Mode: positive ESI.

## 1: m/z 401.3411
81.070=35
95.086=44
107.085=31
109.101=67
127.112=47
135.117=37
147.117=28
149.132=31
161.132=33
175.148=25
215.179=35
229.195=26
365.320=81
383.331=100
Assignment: Composition C27H45O2+; not identified further. Estimated probability 1.00. Eluted at 5.8 min.
Peaks: 383.331 C27H43O+ (H2O lost) | 365.320 C27H41+ (2 H2O lost) | 229.195 C17H25+ | 215.179 C16H23+ | 175.148 C13H19+ | 161.132 C12H17+ | 149.132 C11H17+ | 147.117 C11H15+ | 135.117 C10H15+ | 127.112 C8H15O+ | 109.101 C8H13+ | 107.085 C8H11+ | 95.086 C7H11+ | 81.070 C6H9+

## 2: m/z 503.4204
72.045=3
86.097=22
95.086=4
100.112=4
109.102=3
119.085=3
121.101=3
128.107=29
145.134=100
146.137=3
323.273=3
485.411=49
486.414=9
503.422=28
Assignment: Ion C31H55N2O3+, likely [M+H]+ of C31H54N2O3; structure open. Estimated probability 0.95. Eluted at 6.1 min.
Possible structures for C31H54N2O3 [M+H]+ (probability): CC(=O)NCCCCCNC(=O)CCC(C)C1CCC2C3CCC4CC(O)CCC4(C)C3CCC12C (in silico) 20% | none of these 80%
Peaks: 503.422 C31H55N2O3+ (precursor) | 485.411 C31H53N2O2+ (H2O lost) | 145.134 C7H17N2O+ | 128.107 C7H14NO+ | 100.112 C6H14N+ | 86.097 C5H12N+

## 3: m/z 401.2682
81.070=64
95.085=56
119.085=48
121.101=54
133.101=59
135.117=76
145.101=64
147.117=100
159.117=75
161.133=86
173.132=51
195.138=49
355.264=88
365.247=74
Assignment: Composition C25H37O4+; not identified further. Estimated probability 0.99. Eluted at 5.7 min.
Peaks: 365.247 C25H33O2+ (2 H2O lost) | 355.264 C24H35O2+ (CH2O2 lost) | 195.138 C12H19O2+ | 173.132 C13H17+ | 161.133 C12H17+ | 159.117 C12H15+ | 147.117 C11H15+ | 145.101 C11H13+ | 135.117 C10H15+ | 133.101 C10H13+ | 121.101 C9H13+ | 119.085 C9H11+ | 95.085 C7H11+ | 81.070 C6H9+

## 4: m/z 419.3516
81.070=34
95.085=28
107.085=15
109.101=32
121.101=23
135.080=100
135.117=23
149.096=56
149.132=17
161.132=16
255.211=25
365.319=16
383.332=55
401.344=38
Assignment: Composition C27H47O3+; not identified further. Estimated probability 1.00. Eluted at 5.9 min.
Peaks: 383.332 C27H43O+ (2 H2O lost) | 365.319 C27H41+ (3 H2O lost) | 161.132 C12H17+ | 149.132 C11H17+ | 149.096 C10H13O+ | 135.117 C10H15+ | 135.080 C9H11O+ | 121.101 C9H13+ | 109.101 C8H13+ | 107.085 C8H11+ | 95.085 C7H11+ | 81.070 C6H9+

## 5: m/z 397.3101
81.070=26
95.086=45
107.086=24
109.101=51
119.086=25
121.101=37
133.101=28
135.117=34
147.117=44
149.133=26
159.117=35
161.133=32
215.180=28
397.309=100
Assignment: Level 4: C27H41O2+. Eluted at 6.1 min.
Peaks: 397.309 C27H41O2+ (precursor) | 215.180 C16H23+ | 161.133 C12H17+ | 159.117 C12H15+ | 149.133 C11H17+ | 147.117 C11H15+ | 135.117 C10H15+ | 133.101 C10H13+ | 121.101 C9H13+ | 119.086 C9H11+ | 109.101 C8H13+ | 107.086 C8H11+ | 95.086 C7H11+ | 81.070 C6H9+

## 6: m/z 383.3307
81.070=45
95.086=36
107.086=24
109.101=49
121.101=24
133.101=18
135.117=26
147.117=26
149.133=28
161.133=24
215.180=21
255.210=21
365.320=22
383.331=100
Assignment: Composition C27H43O+; not identified further. Estimated probability 0.99. Eluted at 5.9 min.
Peaks: 383.331 C27H43O+ (precursor) | 365.320 C27H41+ (H2O lost) | 255.210 C19H27+ | 215.180 C16H23+ | 161.133 C12H17+ | 149.133 C11H17+ | 147.117 C11H15+ | 135.117 C10H15+ | 133.101 C10H13+ | 121.101 C9H13+ | 109.101 C8H13+ | 107.086 C8H11+ | 95.086 C7H11+ | 81.070 C6H9+

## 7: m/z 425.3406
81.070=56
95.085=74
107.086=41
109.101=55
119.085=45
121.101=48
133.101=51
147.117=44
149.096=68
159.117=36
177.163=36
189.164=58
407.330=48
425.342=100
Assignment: Composition C29H45O2+; not identified further. Estimated probability 1.00. Eluted at 5.7 min.
Peaks: 425.342 C29H45O2+ (precursor) | 407.330 C29H43O+ (H2O lost) | 189.164 C14H21+ | 177.163 C13H21+ | 159.117 C12H15+ | 149.096 C10H13O+ | 147.117 C11H15+ | 133.101 C10H13+ | 121.101 C9H13+ | 119.085 C9H11+ | 109.101 C8H13+ | 107.086 C8H11+ | 95.085 C7H11+ | 81.070 C6H9+

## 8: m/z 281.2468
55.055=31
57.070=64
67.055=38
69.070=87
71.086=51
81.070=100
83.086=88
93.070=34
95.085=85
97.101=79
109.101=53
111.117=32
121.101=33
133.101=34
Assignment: Composition C18H33O2+; not identified further. Estimated probability 1.00. Eluted at 5.9 min.
Peaks: 133.101 C10H13+ | 121.101 C9H13+ | 111.117 C8H15+ | 109.101 C8H13+ | 97.101 C7H13+ | 95.085 C7H11+ | 93.070 C7H9+ | 83.086 C6H11+ | 81.070 C6H9+ | 71.086 C5H11+ | 69.070 C5H9+ | 67.055 C5H7+ | 57.070 C4H9+ | 55.055 C4H7+

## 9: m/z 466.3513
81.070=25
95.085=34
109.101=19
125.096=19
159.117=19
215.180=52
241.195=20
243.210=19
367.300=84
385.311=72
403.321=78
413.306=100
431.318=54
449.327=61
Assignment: Ion C27H48NO5+, likely [M+NH4]+ of C27H44O5; structure open. Estimated probability 0.97. Eluted at 5.7 min.
Peaks: 449.327 C27H45O5+ (NH3 lost) | 431.318 C27H43O4+ (H2O + NH3 lost) | 413.306 C27H41O3+ (2 H2O + NH3 lost) | 403.321 C26H43O3+ (CH5NO2 lost) | 385.311 C26H41O2+ (CH7NO3 lost) | 367.300 C26H39O+ (CH9NO4 lost) | 243.210 C18H27+ | 241.195 C18H25+ | 215.180 C16H23+ | 159.117 C12H15+ | 125.096 C8H13O+ | 109.101 C8H13+ | 95.085 C7H11+ | 81.070 C6H9+

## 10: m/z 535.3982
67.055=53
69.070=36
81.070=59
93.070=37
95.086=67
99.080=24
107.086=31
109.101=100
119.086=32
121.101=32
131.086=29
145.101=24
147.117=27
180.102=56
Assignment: Ion C32H55O6+, likely [M+H]+ of C32H54O6; structure open. Estimated probability 0.71. Eluted at 6.1 min.
Possible structures for C32H54O6 [M+H]+ (probability): C=CC=CC(C)C1OC(=O)CCC=CC(C)C(O)CC(O)C=CC(C)C(O)C(C)CC(C)CCC(O)C1C 21% | C=CC=CC(C)C(O)C(C)C1CCC(C)CC(C)C(O)C(C)C=CC(O)CC(O)C(C)C=CCCC(=O)O1 3% | none of these 76%
Peaks: 147.117 C11H15+ | 145.101 C11H13+ | 131.086 C10H11+ | 121.101 C9H13+ | 119.086 C9H11+ | 109.101 C8H13+ | 107.086 C8H11+ | 99.080 C6H11O+ | 95.086 C7H11+ | 93.070 C7H9+ | 81.070 C6H9+ | 69.070 C5H9+ | 67.055 C5H7+

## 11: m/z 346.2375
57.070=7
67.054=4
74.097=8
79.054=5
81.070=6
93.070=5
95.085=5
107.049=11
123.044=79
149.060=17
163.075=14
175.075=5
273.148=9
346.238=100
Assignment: Ion C21H32NO3+, likely [M+H]+ of C21H31NO3; structure open. Estimated probability 0.97. Eluted at 5.7 min.
Possible structures for C21H31NO3 [M+H]+ (probability): CC(C)CNC(=O)C=CC=CCCCCCCc1ccc(O)c(O)c1 (in silico) 21% | none of these 79%
Peaks: 346.238 C21H32NO3+ (precursor) | 273.148 C17H21O3+ (C4H11N lost) | 175.075 C11H11O2+ | 163.075 C10H11O2+ | 149.060 C9H9O2+ | 123.044 C7H7O2+ | 107.049 C7H7O+ | 95.085 C7H11+ | 93.070 C7H9+ | 81.070 C6H9+ | 79.054 C6H7+ | 74.097 C4H12N+ | 67.054 C5H7+ | 57.070 C4H9+

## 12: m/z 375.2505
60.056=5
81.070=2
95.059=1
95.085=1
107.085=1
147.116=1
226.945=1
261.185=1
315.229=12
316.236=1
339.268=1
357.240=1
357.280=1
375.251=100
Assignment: Composition C21H36NaO4+; not identified further. Estimated probability 0.92. Eluted at 5.9 min.
Peaks: 375.251 C21H36NaO4+ (precursor) | 357.240 C21H34NaO3+ (H2O lost) | 315.229 C19H32NaO2+ (C2H4O2 lost) | 261.185 C17H25O2+ | 147.116 C11H15+ | 107.085 C8H11+ | 95.085 C7H11+ | 81.070 C6H9+

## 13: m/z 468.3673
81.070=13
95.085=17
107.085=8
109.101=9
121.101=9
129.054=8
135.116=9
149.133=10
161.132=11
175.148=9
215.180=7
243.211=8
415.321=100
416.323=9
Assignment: Level 3: related to the [M+NH4]+ ion of ChenoDeoxyCholic acid, CC(CCC(=O)O)C1CCC2C3C(O)CC4CC(O)CCC4(C)C3CCC12C, with +C3H6O (+58.0419 Da). That gives C27H46O5 ([M+NH4]+). Treat the relationship as a lead only. Eluted at 6.0 min.
Peaks: 415.321 C27H43O3+ (2 H2O + NH3 lost) | 243.211 C18H27+ | 215.180 C16H23+ | 175.148 C13H19+ | 161.132 C12H17+ | 149.133 C11H17+ | 135.116 C10H15+ | 121.101 C9H13+ | 109.101 C8H13+ | 107.085 C8H11+ | 95.085 C7H11+ | 81.070 C6H9+

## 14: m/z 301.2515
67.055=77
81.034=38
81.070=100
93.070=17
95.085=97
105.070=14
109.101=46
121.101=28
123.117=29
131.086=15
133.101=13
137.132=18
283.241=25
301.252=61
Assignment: Composition C21H33O+; not identified further. Estimated probability 0.99. Eluted at 5.8 min.
Peaks: 301.252 C21H33O+ (precursor) | 283.241 C21H31+ (H2O lost) | 137.132 C10H17+ | 133.101 C10H13+ | 131.086 C10H11+ | 123.117 C9H15+ | 121.101 C9H13+ | 109.101 C8H13+ | 105.070 C8H9+ | 95.085 C7H11+ | 93.070 C7H9+ | 81.070 C6H9+ | 81.034 C5H5O+ | 67.055 C5H7+

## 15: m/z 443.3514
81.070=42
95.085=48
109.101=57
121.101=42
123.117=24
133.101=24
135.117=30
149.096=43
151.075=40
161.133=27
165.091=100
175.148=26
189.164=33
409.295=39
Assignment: Composition C29H47O3+; not identified further. Estimated probability 0.99. Eluted at 6.0 min.
Peaks: 189.164 C14H21+ | 175.148 C13H19+ | 165.091 C10H13O2+ | 161.133 C12H17+ | 151.075 C9H11O2+ | 149.096 C10H13O+ | 135.117 C10H15+ | 133.101 C10H13+ | 123.117 C9H15+ | 121.101 C9H13+ | 109.101 C8H13+ | 95.085 C7H11+ | 81.070 C6H9+

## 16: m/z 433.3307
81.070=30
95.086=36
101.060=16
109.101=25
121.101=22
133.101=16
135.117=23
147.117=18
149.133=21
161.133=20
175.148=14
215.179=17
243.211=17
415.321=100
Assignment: Composition C27H45O4+; not identified further. Estimated probability 1.00. Eluted at 6.1 min.
Peaks: 415.321 C27H43O3+ (H2O lost) | 243.211 C18H27+ | 215.179 C16H23+ | 175.148 C13H19+ | 161.133 C12H17+ | 149.133 C11H17+ | 147.117 C11H15+ | 135.117 C10H15+ | 133.101 C10H13+ | 121.101 C9H13+ | 109.101 C8H13+ | 101.060 C5H9O2+ | 95.086 C7H11+ | 81.070 C6H9+

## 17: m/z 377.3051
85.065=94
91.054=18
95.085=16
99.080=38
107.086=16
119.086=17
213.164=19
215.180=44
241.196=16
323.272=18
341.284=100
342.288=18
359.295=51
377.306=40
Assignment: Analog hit: cholic acid | CC(CCC(=O)O)C1CCC2C3C(O)CC4CC(O)CCC4(C)C3CC(O)C12C | [M+H-H2O]+ | delta -13.9793 | +H2 -O. That gives C24H41O3+. Treat the relationship as a lead only. Eluted at 5.6 min.
Peaks: 377.306 C24H41O3+ (precursor) | 359.295 C24H39O2+ (H2O lost) | 341.284 C24H37O+ (2 H2O lost) | 323.272 C24H35+ (3 H2O lost) | 215.180 C16H23+ | 119.086 C9H11+ | 107.086 C8H11+ | 95.085 C7H11+ | 91.054 C7H7+ | 85.065 C5H9O+

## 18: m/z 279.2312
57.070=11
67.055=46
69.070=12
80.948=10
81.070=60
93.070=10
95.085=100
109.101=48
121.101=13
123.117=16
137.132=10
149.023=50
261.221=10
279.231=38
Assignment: Composition C18H31O2+; not identified further. Estimated probability 1.00. Eluted at 6.1 min.
Peaks: 279.231 C18H31O2+ (precursor) | 261.221 C18H29O+ (H2O lost) | 137.132 C10H17+ | 123.117 C9H15+ | 121.101 C9H13+ | 109.101 C8H13+ | 95.085 C7H11+ | 93.070 C7H9+ | 81.070 C6H9+ | 69.070 C5H9+ | 67.055 C5H7+ | 57.070 C4H9+

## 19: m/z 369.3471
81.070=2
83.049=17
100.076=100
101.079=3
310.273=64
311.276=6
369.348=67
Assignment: Composition C22H45N2O2+; not identified further. Estimated probability 0.98. Eluted at 5.7 min.
Peaks: 369.348 C22H45N2O2+ (precursor) | 310.273 C19H36NO2+ (C3H9N lost) | 100.076 C5H10NO+ | 83.049 C5H7O+

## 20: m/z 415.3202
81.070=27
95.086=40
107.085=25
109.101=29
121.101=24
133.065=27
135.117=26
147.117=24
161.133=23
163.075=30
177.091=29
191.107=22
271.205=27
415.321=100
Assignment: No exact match. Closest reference: 24-oxocholesterol (LMST01010133), CC(C)C(=O)CCC(C)C1CCC2C3CC=C4CC(O)CCC4(C)C3CCC12C ([M+H-H2O]+ 383.3308), shifted by +31.9898 (+O2). That gives C27H43O3+. The formula is firmer than the structure. May be an in-source fragment of scan 16. Eluted at 6.0 min.
Peaks: 415.321 C27H43O3+ (precursor) | 191.107 C12H15O2+ | 177.091 C11H13O2+ | 163.075 C10H11O2+ | 161.133 C12H17+ | 147.117 C11H15+ | 135.117 C10H15+ | 121.101 C9H13+ | 109.101 C8H13+ | 107.085 C8H11+ | 95.086 C7H11+ | 81.070 C6H9+

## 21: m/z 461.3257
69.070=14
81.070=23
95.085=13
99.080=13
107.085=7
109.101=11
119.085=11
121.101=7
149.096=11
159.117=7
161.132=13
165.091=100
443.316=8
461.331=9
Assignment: Composition C28H45O5+; not identified further. Estimated probability 0.97. Eluted at 6.1 min.
Peaks: 461.331 C28H45O5+ (precursor) | 443.316 C28H43O4+ (H2O lost) | 165.091 C10H13O2+ | 161.132 C12H17+ | 159.117 C12H15+ | 149.096 C10H13O+ | 121.101 C9H13+ | 119.085 C9H11+ | 109.101 C8H13+ | 107.085 C8H11+ | 99.080 C6H11O+ | 95.085 C7H11+ | 81.070 C6H9+ | 69.070 C5H9+

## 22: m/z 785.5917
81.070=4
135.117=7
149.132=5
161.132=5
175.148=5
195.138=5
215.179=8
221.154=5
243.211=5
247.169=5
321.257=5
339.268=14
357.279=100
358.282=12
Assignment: Composition C48H81O8+; not identified further. Likely class: Steroids and steroid derivatives. Estimated probability 1.00. Eluted at 5.7 min.
Possible structures for C24H40O4 [2M+H]+ (probability): Deoxycholic acid, CC(CCC(=O)O)C1CCC2C3CCC4CC(O)CCC4(C)C3CC(O)C12C 30% | ChenoDeoxyCholic acid, CC(CCC(=O)O)C1CCC2C3C(O)CC4CC(O)CCC4(C)C3CCC12C 13% | Hyodeoxycholic acid, CC(CCC(=O)O)C1CCC2C3CC(O)C4CC(O)CCC4(C)C3CCC12C 5% | CC(CCC(=O)O)C1CCC2C3CCC4CC(O)CCC4(C)C3C(O)CC12C 4% | 1beta,3alpha-Dihydroxy-5beta-cholan-24-oic Acid, CC(CCC(=O)O)C1CCC2C3CCC4CC(O)CC(O)C4(C)C3CCC12C 3% | none of these 45%
Peaks: 357.279 C24H37O2+ | 339.268 C24H35O+ | 321.257 C24H33+ | 247.169 C16H23O2+ | 243.211 C18H27+ | 221.154 C14H21O2+ | 215.179 C16H23+ | 195.138 C12H19O2+ | 175.148 C13H19+ | 161.132 C12H17+ | 149.132 C11H17+ | 135.117 C10H15+ | 81.070 C6H9+

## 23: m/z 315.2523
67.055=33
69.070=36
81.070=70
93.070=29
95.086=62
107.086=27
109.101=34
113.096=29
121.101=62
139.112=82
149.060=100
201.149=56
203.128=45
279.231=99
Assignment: Level 3: C18H34O4 | [M+H]+ | FA 18:1;O2 or isomer. The places of the oxygens and of any double bond are not determined. Eluted at 5.9 min.
Peaks: 279.231 C18H31O2+ (2 H2O lost) | 121.101 C9H13+ | 113.096 C7H13O+ | 109.101 C8H13+ | 107.086 C8H11+ | 95.086 C7H11+ | 93.070 C7H9+ | 81.070 C6H9+ | 69.070 C5H9+ | 67.055 C5H7+

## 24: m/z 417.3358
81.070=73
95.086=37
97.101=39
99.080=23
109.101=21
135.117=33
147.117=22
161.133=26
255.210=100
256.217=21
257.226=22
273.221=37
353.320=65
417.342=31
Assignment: Composition C27H45O3+; not identified further. Estimated probability 1.00. Eluted at 5.9 min.
Possible structures for C27H44O3 [M+H]+ (probability): CC(C=O)CCC1OC2CC3C4CCC5CC(O)CCC5(C)C4CCC3(C)C2C1C 6% | CC(C)CC=CC(C(=O)O)C1CCC2C3CCC4CC(O)CCC4(C)C3CCC12C (in silico) 4% | none of these 90%
Peaks: 353.320 C26H41+ (CH2O2 + H2O lost) | 273.221 C19H29O+ | 257.226 C19H29+ | 255.210 C19H27+ | 161.133 C12H17+ | 147.117 C11H15+ | 135.117 C10H15+ | 109.101 C8H13+ | 99.080 C6H11O+ | 97.101 C7H13+ | 95.086 C7H11+ | 81.070 C6H9+

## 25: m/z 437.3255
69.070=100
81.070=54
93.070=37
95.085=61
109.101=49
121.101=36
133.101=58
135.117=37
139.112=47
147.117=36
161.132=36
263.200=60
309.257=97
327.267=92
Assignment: Best ion formula, uncertain: C26H45O5+. Estimated probability 0.81. Eluted at 6.0 min.
Peaks: 327.267 C23H35O+ | 309.257 C23H33+ | 263.200 C17H27O2+ | 161.132 C12H17+ | 147.117 C11H15+ | 139.112 C9H15O+ | 135.117 C10H15+ | 133.101 C10H13+ | 121.101 C9H13+ | 109.101 C8H13+ | 95.085 C7H11+ | 93.070 C7H9+ | 81.070 C6H9+ | 69.070 C5H9+

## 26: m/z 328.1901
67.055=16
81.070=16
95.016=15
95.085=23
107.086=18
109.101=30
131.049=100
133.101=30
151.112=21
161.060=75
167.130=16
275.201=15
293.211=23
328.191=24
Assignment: Composition C20H26NO3+; not identified further. Estimated probability 0.90. Eluted at 6.1 min.
Peaks: 328.191 C20H26NO3+ (precursor) | 161.060 C10H9O2+ | 151.112 C10H15O+ | 133.101 C10H13+ | 131.049 C9H7O+ | 109.101 C8H13+ | 107.086 C8H11+ | 95.085 C7H11+ | 81.070 C6H9+ | 67.055 C5H7+

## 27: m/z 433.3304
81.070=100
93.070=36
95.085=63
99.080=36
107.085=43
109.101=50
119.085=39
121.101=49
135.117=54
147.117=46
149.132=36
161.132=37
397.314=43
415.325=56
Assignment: Composition C27H45O4+; not identified further. Likely class: Steroids and steroid derivatives. Estimated probability 0.99. Eluted at 5.7 min.
Peaks: 161.132 C12H17+ | 149.132 C11H17+ | 147.117 C11H15+ | 135.117 C10H15+ | 121.101 C9H13+ | 119.085 C9H11+ | 109.101 C8H13+ | 107.085 C8H11+ | 99.080 C6H11O+ | 95.085 C7H11+ | 93.070 C7H9+ | 81.070 C6H9+

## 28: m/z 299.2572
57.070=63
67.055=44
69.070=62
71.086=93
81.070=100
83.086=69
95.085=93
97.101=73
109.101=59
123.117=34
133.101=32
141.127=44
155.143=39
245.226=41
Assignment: Composition C18H35O3+; not identified further. Likely class: Fatty Acyls. Estimated probability 1.00. Eluted at 5.9 min.
Peaks: 245.226 C18H29+ (3 H2O lost) | 155.143 C10H19O+ | 141.127 C9H17O+ | 133.101 C10H13+ | 123.117 C9H15+ | 109.101 C8H13+ | 97.101 C7H13+ | 95.085 C7H11+ | 83.086 C6H11+ | 81.070 C6H9+ | 71.086 C5H11+ | 69.070 C5H9+ | 67.055 C5H7+ | 57.070 C4H9+

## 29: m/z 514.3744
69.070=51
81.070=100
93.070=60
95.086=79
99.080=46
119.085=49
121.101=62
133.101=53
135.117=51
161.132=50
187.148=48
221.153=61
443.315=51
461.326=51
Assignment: Best ion formula, uncertain: C28H52NO7+. This ion alone may not settle the call. Estimated probability 0.71. Eluted at 5.8 min.
Peaks: 461.326 C28H45O5+ (2 H2O + NH3 lost) | 443.315 C28H43O4+ (H9NO3 lost) | 221.153 C14H21O2+ | 187.148 C14H19+ | 161.132 C12H17+ | 135.117 C10H15+ | 133.101 C10H13+ | 121.101 C9H13+ | 119.085 C9H11+ | 99.080 C6H11O+ | 95.086 C7H11+ | 93.070 C7H9+ | 81.070 C6H9+ | 69.070 C5H9+

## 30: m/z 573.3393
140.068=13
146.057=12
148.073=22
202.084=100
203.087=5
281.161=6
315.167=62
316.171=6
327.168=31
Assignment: Not annotated. Eluted at 5.7 min.

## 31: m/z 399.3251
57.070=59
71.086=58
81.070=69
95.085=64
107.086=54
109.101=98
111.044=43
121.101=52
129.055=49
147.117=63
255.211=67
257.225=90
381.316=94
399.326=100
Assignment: Composition C27H43O2+; not identified further. Estimated probability 1.00. Eluted at 5.9 min.
Peaks: 399.326 C27H43O2+ (precursor) | 381.316 C27H41O+ (H2O lost) | 257.225 C19H29+ | 255.211 C19H27+ | 147.117 C11H15+ | 121.101 C9H13+ | 111.044 C6H7O2+ | 109.101 C8H13+ | 107.086 C8H11+ | 95.085 C7H11+ | 81.070 C6H9+ | 71.086 C5H11+ | 57.070 C4H9+

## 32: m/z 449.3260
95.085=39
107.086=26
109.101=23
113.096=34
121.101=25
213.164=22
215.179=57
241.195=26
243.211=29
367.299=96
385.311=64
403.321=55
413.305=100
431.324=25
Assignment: Composition C27H45O5+; not identified further. Estimated probability 1.00. Eluted at 5.7 min.
Peaks: 413.305 C27H41O3+ (2 H2O lost) | 403.321 C26H43O3+ (CH2O2 lost) | 385.311 C26H41O2+ (CH2O2 + H2O lost) | 367.299 C26H39O+ (CH6O4 lost) | 243.211 C18H27+ | 241.195 C18H25+ | 215.179 C16H23+ | 213.164 C16H21+ | 121.101 C9H13+ | 113.096 C7H13O+ | 109.101 C8H13+ | 107.086 C8H11+ | 95.085 C7H11+

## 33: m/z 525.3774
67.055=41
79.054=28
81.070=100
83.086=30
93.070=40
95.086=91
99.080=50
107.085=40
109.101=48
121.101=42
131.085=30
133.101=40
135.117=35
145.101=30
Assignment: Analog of 2alpha,3beta,12alpha,21,24(R),25-Hexahydroxylanost-8-ene (CC(C)(O)C(O)CCC(CO)C1CCC2(C)C3=C(CC(O)C12C)C1(C)CC(O)C(O)C(C)(C)C1CC3); mass difference +15.9949, +O. Ion C30H53O7+, neutral C30H52O7. The formula is firmer than the structure. Eluted at 5.8 min.
Peaks: 145.101 C11H13+ | 135.117 C10H15+ | 133.101 C10H13+ | 131.085 C10H11+ | 121.101 C9H13+ | 109.101 C8H13+ | 107.085 C8H11+ | 99.080 C6H11O+ | 95.086 C7H11+ | 93.070 C7H9+ | 83.086 C6H11+ | 81.070 C6H9+ | 79.054 C6H7+ | 67.055 C5H7+

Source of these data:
Sample origin: Homo sapiens
Mass spectrometer: Q Exactive
Method: C18 RP UHPLC positive, Q Exactive
Material: stool
Treatment: stored dry (no buffer)
Data set: Neurogerm Core buffer-stored samples.
Tags: GNPS, Metabolomics, Stool, Feces, Buffered, Optimization
